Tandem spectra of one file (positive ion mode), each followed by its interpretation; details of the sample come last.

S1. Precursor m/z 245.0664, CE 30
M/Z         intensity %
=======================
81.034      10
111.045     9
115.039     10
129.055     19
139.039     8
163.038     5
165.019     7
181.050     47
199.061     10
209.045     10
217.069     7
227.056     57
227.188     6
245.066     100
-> The ion is C10H13O7+. (p = 0.99). Retention time: 2.2 min.
Assigned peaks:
81.034 = C5H5O+
111.045 = C6H7O2+
115.039 = C5H7O3+
129.055 = C6H9O3+
139.039 = C7H7O3+
165.019 = C8H5O4+
181.050 = C9H9O4+
199.061 = C9H11O5+
209.045 = C10H9O5+
227.056 = C10H11O6+
245.066 = C10H13O7+ precursor

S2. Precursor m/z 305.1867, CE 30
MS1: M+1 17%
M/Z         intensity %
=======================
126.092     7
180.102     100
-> Ion C17H25N2O3+; neutral C17H24N2O3, RDBE 7; structure open. Retention time: 1.5 min.
Assigned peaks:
126.092 = C7H12NO+
180.102 = C10H14NO2+

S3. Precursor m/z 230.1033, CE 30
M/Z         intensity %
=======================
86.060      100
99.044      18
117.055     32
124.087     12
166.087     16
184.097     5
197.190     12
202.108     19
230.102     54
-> The ion is C10H16NO5+. (p = 0.98). Retention time: 1.9 min.
Assigned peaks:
86.060 = C4H8NO+
99.044 = C5H7O2+
117.055 = C5H9O3+
166.087 = C9H12NO2+
184.097 = C9H14NO3+
202.108 = C9H16NO4+
230.102 = C10H16NO5+ precursor

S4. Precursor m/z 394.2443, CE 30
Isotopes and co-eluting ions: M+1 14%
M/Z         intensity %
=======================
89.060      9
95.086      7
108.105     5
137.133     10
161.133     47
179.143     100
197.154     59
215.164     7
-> C18H36NO8+; most likely C18H32O8 as [M+NH4]+. No structure assigned. (p = 0.99). Retention time: 2.2 min.
Assigned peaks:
89.060 = C4H9O2+
95.086 = C7H11+
137.133 = C10H17+
161.133 = C12H17+
179.143 = C12H19O+
197.154 = C12H21O2+
215.164 = C12H23O3+

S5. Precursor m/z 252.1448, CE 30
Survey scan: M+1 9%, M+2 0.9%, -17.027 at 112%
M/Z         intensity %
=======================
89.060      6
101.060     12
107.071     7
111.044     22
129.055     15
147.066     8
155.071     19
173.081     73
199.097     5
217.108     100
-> The ion is C10H22NO6+. (p = 1.00). Retention time: 1.5 min.
Assigned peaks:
89.060 = C4H9O2+
101.060 = C5H9O2+
107.071 = C4H11O3+
111.044 = C6H7O2+
129.055 = C6H9O3+
147.066 = C6H11O4+
155.071 = C8H11O3+
173.081 = C8H13O4+
199.097 = C10H15O4+
217.108 = C10H17O5+

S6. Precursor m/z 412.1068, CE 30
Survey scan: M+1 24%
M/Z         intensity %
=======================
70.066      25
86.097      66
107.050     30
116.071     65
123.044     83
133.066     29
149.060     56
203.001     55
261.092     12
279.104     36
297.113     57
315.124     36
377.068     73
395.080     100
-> Ion C16H25NNaO6P2+; neutral C16H25NO6P2, RDBE 6; structure open. Retention time: 1.7 min.
Assigned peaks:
70.066 = C4H8N+
86.097 = C5H12N+
107.050 = C7H7O+
116.071 = C5H10NO2+
123.044 = C7H7O2+
133.066 = C9H9O+
149.060 = C9H9O2+
203.001 = C5H10NaO3P2+
395.080 = C16H22NaO6P2+

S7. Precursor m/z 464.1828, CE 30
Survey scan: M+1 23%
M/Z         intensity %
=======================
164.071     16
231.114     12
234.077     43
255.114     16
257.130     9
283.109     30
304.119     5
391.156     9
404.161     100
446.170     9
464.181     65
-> C25H26N3O6+; most likely C25H25N3O6 as [M+H]+. No structure assigned. Class: Tetrapyrroles and derivatives. (p = 0.98). Retention time: 2.2 min.
Assigned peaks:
164.071 = C9H10NO2+
231.114 = C13H15N2O2+
234.077 = C12H12NO4+
255.114 = C15H15N2O2+
257.130 = C15H17N2O2+
283.109 = C16H15N2O3+
304.119 = C16H18NO5+
391.156 = C24H23O5+
404.161 = C23H22N3O4+
464.181 = C25H26N3O6+ precursor

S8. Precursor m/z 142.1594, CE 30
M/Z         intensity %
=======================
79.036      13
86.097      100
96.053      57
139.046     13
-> The ion is C9H20N+. (p = 1.00). Retention time: 2.2 min.
Assigned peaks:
86.097 = C5H12N+

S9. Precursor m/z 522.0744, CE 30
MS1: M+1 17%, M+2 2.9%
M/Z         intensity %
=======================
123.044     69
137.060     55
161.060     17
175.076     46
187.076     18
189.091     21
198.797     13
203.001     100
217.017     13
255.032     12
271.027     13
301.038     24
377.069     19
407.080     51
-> C19H24NO12S2+; most likely C19H20O12S2 as [M+NH4]+. No structure assigned. Class: Furanoid lignans. (p = 0.98). Retention time: 1.7 min.
Ranked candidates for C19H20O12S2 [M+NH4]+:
COc1cc(C2OCC3C(c4ccc(OS(=O)(=O)O)c(O)c4)OCC23)ccc1OS(=O)(=O)O (in silico): 0.09
COc1cc(C2OCC3C(c4ccc(O)c(OS(=O)(=O)O)c4)OCC23)ccc1OS(=O)(=O)O (in silico): 0.06
none of these: 0.85
Assigned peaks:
123.044 = C7H7O2+
137.060 = C8H9O2+
161.060 = C10H9O2+
175.076 = C11H11O2+
187.076 = C12H11O2+
189.091 = C12H13O2+
203.001 = C7H7O5S+
217.017 = C8H9O5S+
255.032 = C11H11O5S+
271.027 = C11H11O6S+
301.038 = C12H13O7S+
377.069 = C18H17O7S+

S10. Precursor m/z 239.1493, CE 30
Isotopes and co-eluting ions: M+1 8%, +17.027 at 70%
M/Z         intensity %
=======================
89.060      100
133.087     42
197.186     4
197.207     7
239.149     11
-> The ion is C10H23O6+. Class: Organooxygen compounds. (p = 1.00). Retention time: 1.7 min.
Assigned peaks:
89.060 = C4H9O2+
133.087 = C6H13O3+
239.149 = C10H23O6+ precursor

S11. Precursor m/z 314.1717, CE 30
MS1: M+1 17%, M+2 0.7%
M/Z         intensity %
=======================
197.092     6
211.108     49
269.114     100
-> The ion is C14H24N3O5+. (p = 0.95). Retention time: 1.9 min.
Assigned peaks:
197.092 = C9H13N2O3+
211.108 = C10H15N2O3+
269.114 = C12H17N2O5+

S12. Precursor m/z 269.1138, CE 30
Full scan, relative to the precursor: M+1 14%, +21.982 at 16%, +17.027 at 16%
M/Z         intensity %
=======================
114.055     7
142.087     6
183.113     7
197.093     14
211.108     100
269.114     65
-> The ion is C12H17N2O5+. (p = 0.98). Retention time: 1.9 min.
Assigned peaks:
114.055 = C5H8NO2+
142.087 = C7H12NO2+
183.113 = C9H15N2O2+
197.093 = C9H13N2O3+
211.108 = C10H15N2O3+
269.114 = C12H17N2O5+ precursor

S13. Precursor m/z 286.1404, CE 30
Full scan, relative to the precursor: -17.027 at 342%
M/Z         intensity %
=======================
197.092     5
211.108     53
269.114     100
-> The ion is C12H20N3O5+. (p = 0.97). Retention time: 1.9 min.
Assigned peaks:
197.092 = C9H13N2O3+
211.108 = C10H15N2O3+
269.114 = C12H17N2O5+

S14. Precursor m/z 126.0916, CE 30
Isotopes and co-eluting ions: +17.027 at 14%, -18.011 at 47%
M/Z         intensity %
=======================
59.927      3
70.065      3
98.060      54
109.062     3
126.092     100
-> The ion is C7H12NO+. Possibly formed in the source. (p = 0.99). Retention time: 2.0 min.
Assigned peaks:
70.065 = C4H8N+
98.060 = C5H8NO+
126.092 = C7H12NO+ precursor

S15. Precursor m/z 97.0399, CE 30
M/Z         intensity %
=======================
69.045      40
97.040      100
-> C4H5N2O+; most likely C4H4N2O as [M+H]+. No structure assigned. (p = 0.98). Retention time: 1.6 min.
Ranked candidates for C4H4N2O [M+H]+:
1H-imidazole-5-carbaldehyde, O=Cc1cnc[nH]1: 0.49
none of these: 0.51
Assigned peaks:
69.045 = C3H5N2+
97.040 = C4H5N2O+ precursor

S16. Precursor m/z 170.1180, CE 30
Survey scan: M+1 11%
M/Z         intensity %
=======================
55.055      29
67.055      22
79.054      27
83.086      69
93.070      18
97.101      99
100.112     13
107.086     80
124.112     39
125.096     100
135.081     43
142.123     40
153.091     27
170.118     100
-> The ion is C9H16NO2+. (p = 1.00). Retention time: 1.5 min.
Assigned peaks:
55.055 = C4H7+
67.055 = C5H7+
79.054 = C6H7+
83.086 = C6H11+
93.070 = C7H9+
97.101 = C7H13+
100.112 = C6H14N+
107.086 = C8H11+
124.112 = C8H14N+
125.096 = C8H13O+
135.081 = C9H11O+
142.123 = C8H16NO+
153.091 = C9H13O2+
170.118 = C9H16NO2+ precursor

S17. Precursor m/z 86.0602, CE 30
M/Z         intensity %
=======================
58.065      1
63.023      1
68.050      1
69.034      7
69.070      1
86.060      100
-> The ion is C4H8NO+. (p = 1.00). Retention time: 1.6 min.
Assigned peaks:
58.065 = C3H8N+
68.050 = C4H6N+
69.034 = C4H5O+
86.060 = C4H8NO+ precursor

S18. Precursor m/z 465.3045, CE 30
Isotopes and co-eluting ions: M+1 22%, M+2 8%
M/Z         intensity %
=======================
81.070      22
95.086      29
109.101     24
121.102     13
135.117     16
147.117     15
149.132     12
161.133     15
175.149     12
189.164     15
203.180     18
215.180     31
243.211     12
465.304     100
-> The ion is C27H45O4S+. Class: Steroids and steroid derivatives. (p = 0.98). Retention time: 1.5 min.
Assigned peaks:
81.070 = C6H9+
95.086 = C7H11+
109.101 = C8H13+
121.102 = C9H13+
135.117 = C10H15+
147.117 = C11H15+
149.132 = C11H17+
161.133 = C12H17+
175.149 = C13H19+
189.164 = C14H21+
203.180 = C15H23+
215.180 = C16H23+
243.211 = C18H27+
465.304 = C27H45O4S+ precursor

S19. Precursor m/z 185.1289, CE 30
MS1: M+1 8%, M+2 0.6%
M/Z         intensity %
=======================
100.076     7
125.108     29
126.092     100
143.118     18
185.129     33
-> The ion is C9H17N2O2+. Class: Pyrrolidines. (p = 1.00). Retention time: 2.0 min.
Assigned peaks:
100.076 = C5H10NO+
125.108 = C7H13N2+
126.092 = C7H12NO+
143.118 = C7H15N2O+
185.129 = C9H17N2O2+ precursor

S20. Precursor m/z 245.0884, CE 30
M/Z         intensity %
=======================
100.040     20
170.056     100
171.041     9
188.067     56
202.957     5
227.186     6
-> C8H13N4O5+; most likely C8H12N4O5 as [M+H]+. No structure assigned. Class: Carboxylic acids and derivatives. (p = 0.94). Retention time: 1.6 min.
Assigned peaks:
100.040 = C4H6NO2+
170.056 = C6H8N3O3+
171.041 = C6H7N2O4+
188.067 = C6H10N3O4+

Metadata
Organism: Homo sapiens
Mass spectrometer: Thermo Q Exactive Plus Orbitrap
Run details: material: jejunum lumen supernatant; method: HILIC, positive mode; time: time point 4; factor: Time point 4
Study: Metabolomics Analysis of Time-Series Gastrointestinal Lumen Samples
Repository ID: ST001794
